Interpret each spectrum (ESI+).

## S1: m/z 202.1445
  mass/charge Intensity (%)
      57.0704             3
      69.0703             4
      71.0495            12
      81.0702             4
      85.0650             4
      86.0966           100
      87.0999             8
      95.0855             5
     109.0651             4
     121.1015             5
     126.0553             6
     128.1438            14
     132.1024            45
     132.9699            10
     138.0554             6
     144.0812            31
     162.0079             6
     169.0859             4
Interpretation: C10H20NO3+; most likely C10H19NO3 as [M+H]+. No structure assigned. Class: Carboxylic acids and derivatives. RT = 188 s.
Annotated peaks: 69.0703: C5H9+; 71.0495: C4H7O+; 85.0650: C5H9O+; 86.0966: C5H12N+; 95.0855: C7H11+; 121.1015: C9H13+ loss of CH7NO3; 128.1438: C8H18N+ loss of C2H2O3; 132.1024: C6H14NO2+ loss of C4H6O

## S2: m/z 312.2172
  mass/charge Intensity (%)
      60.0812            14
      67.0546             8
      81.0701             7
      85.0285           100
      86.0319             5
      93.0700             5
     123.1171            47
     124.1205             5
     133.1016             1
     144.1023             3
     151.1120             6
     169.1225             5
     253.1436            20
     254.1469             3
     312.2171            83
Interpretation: [M+H]+ of CAR 10:2, C17H29NO4 (rule-based lipid annotation). RT = 196 s.
Annotated peaks: 60.0812: C3H10N+; 67.0546: C5H7+; 81.0701: C6H9+; 85.0285: C4H5O2+; 93.0700: C7H9+; 123.1171: C9H15+; 151.1120: C10H15O+; 169.1225: C10H17O2+; 253.1436: C14H21O4+ loss of C3H9N; 312.2171: C17H30NO4+ (precursor)

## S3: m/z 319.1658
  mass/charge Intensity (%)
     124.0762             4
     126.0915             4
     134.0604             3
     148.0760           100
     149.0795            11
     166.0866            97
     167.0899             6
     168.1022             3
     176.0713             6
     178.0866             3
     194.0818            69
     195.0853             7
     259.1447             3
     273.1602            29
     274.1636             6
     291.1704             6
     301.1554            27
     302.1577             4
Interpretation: C17H23N2O4+; most likely C17H22N2O4 as [M+H]+. No structure assigned. RT = 197 s.
Annotated peaks: 148.0760: C9H10NO+; 166.0866: C9H12NO2+; 176.0713: C10H10NO2+; 194.0818: C10H12NO3+; 273.1602: C16H21N2O2+ loss of CH2O2; 291.1704: C16H23N2O3+ loss of CO; 301.1554: C17H21N2O3+ loss of H2O

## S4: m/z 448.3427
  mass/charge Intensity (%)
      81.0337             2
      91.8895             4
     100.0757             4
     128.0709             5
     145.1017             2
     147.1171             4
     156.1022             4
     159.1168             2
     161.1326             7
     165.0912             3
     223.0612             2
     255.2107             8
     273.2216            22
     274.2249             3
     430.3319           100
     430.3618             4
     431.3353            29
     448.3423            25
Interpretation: Ion formula C27H46NO4+; adduct and structure open. RT = 197 s.
Annotated peaks: 128.0709: C6H10NO2+; 147.1171: C11H15+; 161.1326: C12H17+; 255.2107: C19H27+; 273.2216: C19H29O+; 430.3319: C27H44NO3+ loss of H2O; 448.3423: C27H46NO4+ (precursor)

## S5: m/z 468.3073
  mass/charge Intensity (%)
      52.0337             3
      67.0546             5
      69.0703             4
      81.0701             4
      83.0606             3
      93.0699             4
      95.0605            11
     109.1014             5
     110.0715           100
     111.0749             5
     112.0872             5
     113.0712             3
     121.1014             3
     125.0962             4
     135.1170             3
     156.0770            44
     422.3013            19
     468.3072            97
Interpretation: C24H42N3O6+; most likely C24H41N3O6 as [M+H]+. No structure assigned. RT = 198 s.
Annotated peaks: 67.0546: C5H7+; 69.0703: C5H9+; 95.0605: C5H7N2+; 109.1014: C8H13+; 110.0715: C5H8N3+; 112.0872: C5H10N3+; 125.0962: C8H13O+; 156.0770: C6H10N3O2+; 422.3013: C23H40N3O4+ loss of CH2O2; 468.3072: C24H42N3O6+ (precursor)

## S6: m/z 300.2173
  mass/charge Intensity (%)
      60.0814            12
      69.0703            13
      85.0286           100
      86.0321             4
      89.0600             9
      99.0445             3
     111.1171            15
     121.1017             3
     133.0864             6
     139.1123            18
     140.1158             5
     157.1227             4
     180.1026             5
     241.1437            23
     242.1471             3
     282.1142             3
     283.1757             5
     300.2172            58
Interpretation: CAR 9:1, C16H29NO4, [M+H]+; acylcarnitine by its class-specific fragments. RT = 199 s.
Annotated peaks: 60.0814: C3H10N+; 69.0703: C5H9+; 85.0286: C4H5O2+; 111.1171: C8H15+; 139.1123: C9H15O+; 241.1437: C13H21O4+ loss of C3H9N; 300.2172: C16H30NO4+ (precursor)

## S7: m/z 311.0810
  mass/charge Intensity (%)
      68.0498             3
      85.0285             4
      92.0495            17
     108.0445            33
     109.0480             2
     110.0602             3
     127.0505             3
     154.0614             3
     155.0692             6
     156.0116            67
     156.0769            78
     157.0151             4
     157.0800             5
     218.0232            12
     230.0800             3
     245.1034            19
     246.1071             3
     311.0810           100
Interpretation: [M+H]+, C12H14N4O4S, COc1cc(NS(=O)(=O)c2ccc(N)cc2)nc(OC)n1, Sulfadimethoxine [level 2] Ambiguous: Sulfadoxine (COc1ncnc(NS(=O)(=O)c2ccc(N)cc2)c1OC) fits too. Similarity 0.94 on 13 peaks. RT = 201 s.
Annotated peaks: 92.0495: C6H6N+; 108.0445: C6H6NO+; 110.0602: C6H8NO+; 127.0505: C5H7N2O2+; 154.0614: C6H8N3O2+; 156.0116: C6H6NO2S+; 156.0769: C6H10N3O2+; 218.0232: C6H8N3O4S+ loss of C6H7N; 245.1034: C12H13N4O2+ loss of H2O2S; 311.0810: C12H15N4O4S+ (precursor)

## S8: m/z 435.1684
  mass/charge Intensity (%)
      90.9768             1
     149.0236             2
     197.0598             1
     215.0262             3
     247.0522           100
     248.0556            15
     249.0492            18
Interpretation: Unassigned. RT = 205 s

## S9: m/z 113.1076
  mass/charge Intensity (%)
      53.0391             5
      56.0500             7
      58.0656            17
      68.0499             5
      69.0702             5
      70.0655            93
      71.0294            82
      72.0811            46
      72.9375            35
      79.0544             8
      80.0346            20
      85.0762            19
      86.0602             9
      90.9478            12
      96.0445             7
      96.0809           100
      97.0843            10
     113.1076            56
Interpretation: Ion formula C6H13N2+; adduct and structure open. RT = 211 s.
Annotated peaks: 53.0391: C4H5+ loss of C2H8N2; 56.0500: C3H6N+ loss of C3H7N; 58.0656: C3H8N+ loss of C3H5N; 68.0499: C4H6N+ loss of C2H7N; 69.0702: C5H9+ loss of CH4N2; 70.0655: C4H8N+ loss of C2H5N; 72.0811: C4H10N+ loss of C2H3N; 85.0762: C4H9N2+ loss of C2H4; 96.0809: C6H10N+ loss of NH3; 113.1076: C6H13N2+ (precursor)

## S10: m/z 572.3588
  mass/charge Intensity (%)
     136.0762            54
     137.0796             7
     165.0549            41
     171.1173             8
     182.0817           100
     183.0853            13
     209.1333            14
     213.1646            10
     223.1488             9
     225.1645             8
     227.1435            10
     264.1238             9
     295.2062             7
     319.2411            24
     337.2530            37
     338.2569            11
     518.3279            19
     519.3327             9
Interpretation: [M+H]+ of C33H49NO7. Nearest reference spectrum Tyr-CA, CC(CCC(=O)NC(Cc1ccc(O)cc1)C(=O)O)C1CCC2C3C(O)CC4CC(O)CCC4(C)C3CC(O)C12C; the fit is partial, so an isomer is as likely. The isomer Tyr-aMCA (CC(CCC(=O)NC(Cc1ccc(O)cc1)C(=O)O)C1CCC2C3C(O)C(O)C4CC(O)CCC4(C)C3CCC12C) fits about as well. RT = 222 s.
Annotated peaks: 136.0762: C8H10NO+; 165.0549: C9H9O3+; 171.1173: C13H15+; 182.0817: C9H12NO3+; 209.1333: C16H17+; 213.1646: C16H21+; 223.1488: C17H19+; 225.1645: C17H21+; 227.1435: C16H19O+; 264.1238: C14H18NO4+; 295.2062: C21H27O+; 337.2530: C24H33O+; 518.3279: C33H44NO4+ loss of 3 H2O

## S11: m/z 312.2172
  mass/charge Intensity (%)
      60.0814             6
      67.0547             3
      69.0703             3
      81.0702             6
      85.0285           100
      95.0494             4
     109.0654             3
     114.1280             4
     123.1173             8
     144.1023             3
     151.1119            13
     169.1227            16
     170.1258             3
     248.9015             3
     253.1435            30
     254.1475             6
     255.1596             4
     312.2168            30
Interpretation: Level 3: CAR 10:2 | C17H29NO4 | [M+H]+. RT = 227 s.
Annotated peaks: 60.0814: C3H10N+; 81.0702: C6H9+; 85.0285: C4H5O2+; 95.0494: C6H7O+; 123.1173: C9H15+; 151.1119: C10H15O+; 169.1227: C10H17O2+; 253.1435: C14H21O4+ loss of C3H9N; 312.2168: C17H30NO4+ (precursor)

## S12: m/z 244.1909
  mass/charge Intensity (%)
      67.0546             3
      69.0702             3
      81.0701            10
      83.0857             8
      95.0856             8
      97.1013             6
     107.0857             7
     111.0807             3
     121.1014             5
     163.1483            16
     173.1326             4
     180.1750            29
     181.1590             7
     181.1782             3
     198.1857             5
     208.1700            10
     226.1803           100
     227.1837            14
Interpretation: C13H26NO3+; most likely C13H25NO3 as [M+H]+. No structure assigned. RT = 228 s.
Annotated peaks: 81.0701: C6H9+; 83.0857: C6H11+; 95.0856: C7H11+; 97.1013: C7H13+; 107.0857: C8H11+; 121.1014: C9H13+; 163.1483: C12H19+ loss of CH7NO3; 173.1326: C13H17+ loss of H9NO3; 180.1750: C12H22N+ loss of CH2O2 + H2O; 181.1590: C12H21O+ loss of CH5NO2; 198.1857: C12H24NO+ loss of CH2O2; 208.1700: C13H22NO+ loss of 2 H2O; 226.1803: C13H24NO2+ loss of H2O
Possible structures for C13H25NO3 [M+H]+ (probability): 13-amino-13-oxotridecanoic acid, NC(=O)CCCCCCCCCCCC(=O)O (in silico) (0.21); other (0.79)

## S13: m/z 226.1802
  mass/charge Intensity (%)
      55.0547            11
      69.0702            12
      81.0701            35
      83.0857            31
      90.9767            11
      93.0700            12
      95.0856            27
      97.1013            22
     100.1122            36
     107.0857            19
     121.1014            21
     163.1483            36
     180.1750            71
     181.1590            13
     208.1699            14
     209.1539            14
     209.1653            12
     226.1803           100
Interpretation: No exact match. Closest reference: FA 13:1;O2 ([M+H-H2O]+ 227.1642), shifted by -0.9840 (+HN -O). Ion formula C13H24NO2+. The link is tentative. Co-elutes with S12, which gives this ion as a fragment: possibly formed in the source. RT = 228 s.
Annotated peaks: 55.0547: C4H7+; 69.0702: C5H9+; 81.0701: C6H9+; 83.0857: C6H11+; 93.0700: C7H9+; 95.0856: C7H11+; 97.1013: C7H13+; 107.0857: C8H11+; 121.1014: C9H13+; 163.1483: C12H19+ loss of CH5NO2; 180.1750: C12H22N+ loss of CH2O2; 181.1590: C12H21O+ loss of CH3NO; 226.1803: C13H24NO2+ (precursor)

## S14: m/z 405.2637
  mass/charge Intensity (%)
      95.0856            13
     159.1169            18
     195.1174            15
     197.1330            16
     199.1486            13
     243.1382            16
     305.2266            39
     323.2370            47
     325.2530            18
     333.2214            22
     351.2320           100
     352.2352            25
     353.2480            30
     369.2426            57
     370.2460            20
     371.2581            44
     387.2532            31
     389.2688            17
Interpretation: Level 3: C24H36O5 | [M+H]+ | 3a-7,12-diketo-cholanic-acid or isomer | CC(CCC(=O)O)C1CCC2C3C(=O)CC4CC(O)CCC4(C)C3CC(=O)C12C. RT = 230 s.
Annotated peaks: 159.1169: C12H15+; 195.1174: C15H15+; 197.1330: C15H17+; 199.1486: C15H19+; 243.1382: C16H19O2+; 305.2266: C23H29+; 323.2370: C23H31O+ loss of CH6O4; 333.2214: C24H29O+ loss of H8O4; 351.2320: C24H31O2+ loss of 3 H2O; 369.2426: C24H33O3+ loss of 2 H2O; 387.2532: C24H35O4+ loss of H2O

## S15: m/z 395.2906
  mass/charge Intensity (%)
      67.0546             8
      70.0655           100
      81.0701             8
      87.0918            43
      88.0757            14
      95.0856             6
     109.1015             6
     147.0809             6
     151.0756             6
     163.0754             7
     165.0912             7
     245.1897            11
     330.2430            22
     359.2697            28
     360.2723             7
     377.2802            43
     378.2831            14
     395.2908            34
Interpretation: C22H39N2O4+; most likely C22H38N2O4 as [M+H]+. No structure assigned. RT = 230 s.
Annotated peaks: 67.0546: C5H7+; 70.0655: C4H8N+; 81.0701: C6H9+; 87.0918: C4H11N2+; 88.0757: C4H10NO+; 95.0856: C7H11+; 109.1015: C8H13+; 147.0809: C10H11O+; 151.0756: C9H11O2+; 163.0754: C10H11O2+; 165.0912: C10H13O2+; 245.1897: C17H25O+; 330.2430: C21H32NO2+ loss of CH7NO2; 359.2697: C22H35N2O2+ loss of 2 H2O; 377.2802: C22H37N2O3+ loss of H2O; 395.2908: C22H39N2O4+ (precursor)

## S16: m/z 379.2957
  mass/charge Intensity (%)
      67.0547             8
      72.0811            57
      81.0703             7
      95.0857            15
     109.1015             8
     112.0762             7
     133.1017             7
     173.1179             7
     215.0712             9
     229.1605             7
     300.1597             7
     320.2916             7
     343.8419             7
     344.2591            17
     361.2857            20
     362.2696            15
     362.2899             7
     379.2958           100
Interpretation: Ion formula C22H39N2O3+; adduct and structure open. RT = 230 s.
Annotated peaks: 67.0547: C5H7+; 72.0811: C4H10N+; 81.0703: C6H9+; 95.0857: C7H11+; 109.1015: C8H13+; 112.0762: C6H10NO+; 133.1017: C10H13+; 173.1179: C9H17O3+; 344.2591: C22H34NO2+ loss of H2O + NH3; 361.2857: C22H37N2O2+ loss of H2O; 362.2696: C22H36NO3+ loss of NH3; 379.2958: C22H39N2O3+ (precursor)

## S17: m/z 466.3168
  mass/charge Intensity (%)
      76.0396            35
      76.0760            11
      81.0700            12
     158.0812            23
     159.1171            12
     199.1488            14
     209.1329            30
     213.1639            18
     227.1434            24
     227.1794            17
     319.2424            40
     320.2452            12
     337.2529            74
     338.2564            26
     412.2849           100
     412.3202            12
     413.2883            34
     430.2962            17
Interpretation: glycocholic acid, C26H43NO6, [M+H]+, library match (level 2). SMILES C1C(O)CCC2(C)C1CC(O)C1C2CC(O)C2(C)C(C(C)CCC(=O)NCC(=O)O)CCC12. RT = 234 s.
Annotated peaks: 76.0396: C2H6NO2+; 81.0700: C6H9+; 158.0812: C7H12NO3+; 159.1171: C12H15+; 199.1488: C15H19+; 209.1329: C16H17+; 213.1639: C16H21+; 227.1434: C16H19O+; 227.1794: C17H23+; 319.2424: C24H31+; 337.2529: C24H33O+; 412.2849: C26H38NO3+ loss of 3 H2O; 430.2962: C26H40NO4+ loss of 2 H2O

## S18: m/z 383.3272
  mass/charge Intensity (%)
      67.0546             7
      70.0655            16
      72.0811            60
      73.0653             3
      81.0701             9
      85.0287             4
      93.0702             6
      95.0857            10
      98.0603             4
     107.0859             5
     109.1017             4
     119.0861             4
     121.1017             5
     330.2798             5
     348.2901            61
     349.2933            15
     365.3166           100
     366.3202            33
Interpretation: C22H43N2O3+; most likely C22H42N2O3 as [M+H]+. No structure assigned. RT = 235 s.
Annotated peaks: 67.0546: C5H7+; 70.0655: C4H8N+; 72.0811: C4H10N+; 81.0701: C6H9+; 93.0702: C7H9+; 95.0857: C7H11+; 107.0859: C8H11+; 109.1017: C8H13+; 121.1017: C9H13+; 330.2798: C22H36NO+ loss of 2 H2O + NH3; 348.2901: C22H38NO2+ loss of H2O + NH3; 365.3166: C22H41N2O2+ loss of H2O

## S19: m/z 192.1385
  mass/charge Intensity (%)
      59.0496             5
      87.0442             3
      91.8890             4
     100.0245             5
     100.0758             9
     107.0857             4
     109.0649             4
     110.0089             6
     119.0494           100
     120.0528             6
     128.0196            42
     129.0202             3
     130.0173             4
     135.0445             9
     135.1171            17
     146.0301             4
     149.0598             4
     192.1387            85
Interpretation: Ion formula C12H18NO+; adduct and structure open. RT = 237 s.
Annotated peaks: 59.0496: C3H7O+; 100.0758: C5H10NO+ loss of C7H8; 119.0494: C8H7O+ loss of C4H11N; 135.1171: C10H15+ loss of C2H3NO; 192.1387: C12H18NO+ (precursor)

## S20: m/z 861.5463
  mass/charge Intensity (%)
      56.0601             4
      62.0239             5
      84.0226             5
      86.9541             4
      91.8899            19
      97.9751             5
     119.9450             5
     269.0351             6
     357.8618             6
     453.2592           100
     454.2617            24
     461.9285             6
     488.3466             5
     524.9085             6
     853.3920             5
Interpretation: No confident match or formula. RT = 238 s

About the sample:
Sample origin: Homo sapiens
Mass spectrometer: Q Exactive
Preparation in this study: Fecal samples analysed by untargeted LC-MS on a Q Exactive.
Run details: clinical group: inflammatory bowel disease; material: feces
Study: IBD Stool Samples Metabolomics
Keywords: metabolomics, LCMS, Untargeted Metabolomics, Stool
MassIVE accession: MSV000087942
